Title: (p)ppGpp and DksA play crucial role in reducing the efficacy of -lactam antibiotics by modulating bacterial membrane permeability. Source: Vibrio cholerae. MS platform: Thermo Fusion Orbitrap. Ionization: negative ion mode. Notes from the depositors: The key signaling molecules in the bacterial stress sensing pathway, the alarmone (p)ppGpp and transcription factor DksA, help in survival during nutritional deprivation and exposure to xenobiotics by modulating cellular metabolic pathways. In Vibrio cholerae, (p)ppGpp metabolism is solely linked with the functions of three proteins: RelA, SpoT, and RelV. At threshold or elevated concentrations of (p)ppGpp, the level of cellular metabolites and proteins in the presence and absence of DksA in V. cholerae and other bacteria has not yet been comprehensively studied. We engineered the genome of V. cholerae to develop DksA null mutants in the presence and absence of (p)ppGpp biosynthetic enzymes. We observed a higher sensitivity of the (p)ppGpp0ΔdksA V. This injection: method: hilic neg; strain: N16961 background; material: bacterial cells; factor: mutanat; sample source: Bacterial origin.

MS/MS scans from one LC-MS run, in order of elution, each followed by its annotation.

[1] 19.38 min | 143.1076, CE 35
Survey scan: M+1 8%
143.107(35) [C8H15O2- precursor] 137.022(3) 135.044(4) 107.970(3) 80.916(5) 67.062(3) 59.014(100) [C2H3O2- (C6H12 lost)]
-> Ion C8H15O2-, likely [M-H]- of C8H16O2; structure open.
Ranked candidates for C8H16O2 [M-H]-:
Hexyl acetate, CCCCCCOC(C)=O: 0.25
none of these: 0.75

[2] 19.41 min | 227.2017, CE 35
227.201(41) [C14H27O2- precursor] 206.122(4) 166.983(19) 148.973(8) 97.974(4) 95.093(3) 59.014(100) [C2H3O2-]
-> Ion C14H27O2-, likely [M-H]- of C14H28O2; structure open. Likely class: Fatty Acyls.
Ranked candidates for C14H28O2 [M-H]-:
Dodecyl acetate, CCCCCCCCCCCCOC(C)=O: 0.11
Myristic acid, CCCCCCCCCCCCCC(=O)O: 0.10
none of these: 0.79

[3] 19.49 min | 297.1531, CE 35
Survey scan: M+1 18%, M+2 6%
297.153(100) [C16H25O3S- precursor] 203.956(5) 184.020(12) [C8H8O3S-•] 183.012(46) [C8H7O3S-] 174.857(5) 59.014(31) [C2H3O2-] 56.063(5)
-> Ion C16H25O3S-, likely [M-H]- of C16H26O3S; structure open. Likely class: Benzene and substituted derivatives.
Ranked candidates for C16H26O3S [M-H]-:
4-decan-2-ylbenzenesulfonic acid, CCCCCCCCC(C)c1ccc(S(=O)(=O)O)cc1: 0.09
4-decan-3-ylbenzenesulfonic acid, CCCCCCCC(CC)c1ccc(S(=O)(=O)O)cc1: 0.06
none of these: 0.85

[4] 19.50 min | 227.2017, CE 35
227.201(26) [C14H27O2- precursor] 195.172(3) 166.983(17) 148.973(11) 59.014(100) [C2H3O2-]
-> Ion C14H27O2-, likely [M-H]- of C14H28O2; structure open. Likely class: Fatty Acyls.
Ranked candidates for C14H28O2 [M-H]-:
Dodecyl acetate, CCCCCCCCCCCCOC(C)=O: 0.11
Myristic acid, CCCCCCCCCCCCCC(=O)O: 0.10
none of these: 0.79

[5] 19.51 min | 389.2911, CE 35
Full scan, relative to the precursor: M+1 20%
228.972(6) 101.003(6) 95.001(5) 59.014(100) [C2H3O2-]
-> The ion is C21H41O6-.

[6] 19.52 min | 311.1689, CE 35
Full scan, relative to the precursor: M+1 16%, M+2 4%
311.168(100) [C17H27O3S- precursor] 287.908(2) 215.142(2) 197.027(3) [C9H9O3S-] 184.020(7) [C8H8O3S-•] 183.012(51) [C8H7O3S-] 152.129(2) 59.013(4) [C2H3O2-]
50.938(2)
-> Ion C17H27O3S-, likely [M-H]- of C17H28O3S; structure open. Likely class: Benzene and substituted derivatives.
Ranked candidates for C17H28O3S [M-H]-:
4-undecan-3-ylbenzenesulfonic acid, CCCCCCCCC(CC)c1ccc(S(=O)(=O)O)cc1: 0.13
4-undecan-6-ylbenzenesulfonic acid, CCCCCC(CCCCC)c1ccc(S(=O)(=O)O)cc1: 0.11
C11-LAS, CCCCCCC(CCCC)c1ccc(S(=O)(=O)O)cc1: 0.07
4-undecan-2-ylbenzenesulfonic acid, CCCCCCCCCC(C)c1ccc(S(=O)(=O)O)cc1: 0.07
none of these: 0.62

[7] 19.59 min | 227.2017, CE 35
227.201(28) [C14H27O2- precursor] 198.235(3) 168.148(3) 166.983(24) 148.973(7) 89.946(3) 59.014(100) [C2H3O2-]
-> Ion C14H27O2-, likely [M-H]- of C14H28O2; structure open. Likely class: Fatty Acyls.
Ranked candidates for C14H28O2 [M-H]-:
Dodecyl acetate, CCCCCCCCCCCCOC(C)=O: 0.11
Myristic acid, CCCCCCCCCCCCCC(=O)O: 0.10
none of these: 0.79

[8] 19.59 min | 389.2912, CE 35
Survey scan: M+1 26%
315.742(7) 165.826(5) 145.023(5) 97.051(6) 59.014(100) [C2H3O2-]
-> The ion is C21H41O6-.

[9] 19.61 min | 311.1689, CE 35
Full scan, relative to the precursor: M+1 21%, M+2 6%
311.168(100) [C17H27O3S- precursor] 237.288(4) 221.847(4) 211.198(5) 184.020(8) [C8H8O3S-•] 183.012(45) [C8H7O3S-] 83.077(5) 80.023(4)
64.053(4) 59.013(8) [C2H3O2-]
-> Ion C17H27O3S-, likely [M-H]- of C17H28O3S; structure open. Likely class: Benzene and substituted derivatives.
Ranked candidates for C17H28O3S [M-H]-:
4-undecan-3-ylbenzenesulfonic acid, CCCCCCCCC(CC)c1ccc(S(=O)(=O)O)cc1: 0.13
4-undecan-6-ylbenzenesulfonic acid, CCCCCC(CCCCC)c1ccc(S(=O)(=O)O)cc1: 0.11
C11-LAS, CCCCCCC(CCCC)c1ccc(S(=O)(=O)O)cc1: 0.07
4-undecan-2-ylbenzenesulfonic acid, CCCCCCCCCC(C)c1ccc(S(=O)(=O)O)cc1: 0.07
none of these: 0.62

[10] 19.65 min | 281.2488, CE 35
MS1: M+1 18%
281.248(100) [C18H33O2- precursor] 61.943(7) 59.013(18) [C2H3O2-] 53.898(7)
-> The ion is C18H33O2-.

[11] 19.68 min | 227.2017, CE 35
227.201(33) [C14H27O2- precursor] 197.148(3) 194.937(4) 183.207(4) 166.983(23) 148.973(9) 147.858(3) 59.014(100) [C2H3O2-]
-> Ion C14H27O2-, likely [M-H]- of C14H28O2; structure open. Likely class: Fatty Acyls.
Ranked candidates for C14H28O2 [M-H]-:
Dodecyl acetate, CCCCCCCCCCCCOC(C)=O: 0.11
Myristic acid, CCCCCCCCCCCCCC(=O)O: 0.10
none of these: 0.79

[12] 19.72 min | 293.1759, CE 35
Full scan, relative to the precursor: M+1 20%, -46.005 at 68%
236.105(67) [C13H16O4-•] 221.154(100) [C14H21O2- (C3H4O2 lost)] 220.146(40) [C14H20O2-•] 217.831(19) 102.066(21)
-> The ion is C17H25O4-. Likely class: Prenol lipids.

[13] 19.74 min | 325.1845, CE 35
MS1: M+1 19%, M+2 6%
325.184(100) [C18H29O3S- precursor] 184.941(4) 184.019(10) [C8H8O3S-•] 183.012(34) [C8H7O3S-] 134.047(6) 126.129(4) 59.013(14) [C2H3O2-]
-> Ion C18H29O3S-, likely [M-H]- of C18H30O3S; structure open. Likely class: Benzene and substituted derivatives.
Ranked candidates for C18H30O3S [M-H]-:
4-dodecan-3-ylbenzenesulfonic acid, CCCCCCCCCC(CC)c1ccc(S(=O)(=O)O)cc1: 0.17
4-dodecan-2-ylbenzenesulfonic acid, CCCCCCCCCCC(C)c1ccc(S(=O)(=O)O)cc1: 0.11
Dodecylbenzenesulfonic acid, CCCCCCCCCCCCc1ccc(S(=O)(=O)O)cc1: 0.11
4-dodecan-4-ylbenzenesulfonic acid, CCCCCCCCC(CCC)c1ccc(S(=O)(=O)O)cc1: 0.04
4-dodecan-5-ylbenzenesulfonic acid, CCCCCCCC(CCCC)c1ccc(S(=O)(=O)O)cc1: 0.03
none of these: 0.54

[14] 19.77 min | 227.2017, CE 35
227.201(28) [C14H27O2- precursor] 166.983(19) 148.972(8) 143.110(3) 66.896(3) 61.909(3) 59.014(100) [C2H3O2-]
-> Ion C14H27O2-, likely [M-H]- of C14H28O2; structure open. Likely class: Fatty Acyls.
Ranked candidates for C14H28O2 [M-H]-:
Dodecyl acetate, CCCCCCCCCCCCOC(C)=O: 0.11
Myristic acid, CCCCCCCCCCCCCC(=O)O: 0.10
none of these: 0.79

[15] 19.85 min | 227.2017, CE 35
227.201(54) [C14H27O2- precursor] 223.922(4) 214.891(4) 166.983(24) 148.973(6) 148.025(5) 76.032(4) 59.014(100) [C2H3O2-]
58.917(3)
-> Ion C14H27O2-, likely [M-H]- of C14H28O2; structure open. Likely class: Fatty Acyls.
Ranked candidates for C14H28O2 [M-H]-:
Dodecyl acetate, CCCCCCCCCCCCOC(C)=O: 0.11
Myristic acid, CCCCCCCCCCCCCC(=O)O: 0.10
none of these: 0.79

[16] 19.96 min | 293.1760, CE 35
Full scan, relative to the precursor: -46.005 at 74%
259.074(16) 246.292(15) 236.105(69) [C13H16O4-•] 221.154(100) [C14H21O2- (C3H4O2 lost)] 220.205(17) 220.147(34) [C14H20O2-•] 176.882(16) 149.986(16)
81.920(16) 52.039(15)
-> The ion is C17H25O4-.

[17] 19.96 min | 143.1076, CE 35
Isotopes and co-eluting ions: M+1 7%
143.107(63) [C8H15O2- precursor] 130.852(4) 124.163(4) 80.916(5) 59.014(100) [C2H3O2- (C6H12 lost)]
-> The ion is C8H15O2-.

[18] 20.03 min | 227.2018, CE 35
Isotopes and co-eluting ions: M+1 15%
227.201(33) [C14H27O2- precursor] 193.046(4) 192.010(4) 171.911(4) 170.894(4) 166.983(18) 148.973(13) 60.017(4)
59.014(100) [C2H3O2-] 57.905(4)
-> Ion C14H27O2-, likely [M-H]- of C14H28O2; structure open. Likely class: Fatty Acyls.
Ranked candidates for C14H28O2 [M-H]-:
Dodecyl acetate, CCCCCCCCCCCCOC(C)=O: 0.11
Myristic acid, CCCCCCCCCCCCCC(=O)O: 0.10
none of these: 0.79

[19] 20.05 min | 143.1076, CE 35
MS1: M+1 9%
143.107(70) [C8H15O2- precursor] 119.870(4) 80.916(7) 59.014(100) [C2H3O2- (C6H12 lost)] 54.916(4)
-> Ion C8H15O2-, likely [M-H]- of C8H16O2; structure open.
Ranked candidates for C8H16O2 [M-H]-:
Hexyl acetate, CCCCCCOC(C)=O: 0.25
none of these: 0.75

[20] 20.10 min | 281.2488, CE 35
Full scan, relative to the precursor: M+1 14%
281.248(100) [C18H33O2- precursor] 136.860(12) 121.013(12) 59.013(33) [C2H3O2-]
-> The ion is C18H33O2-.
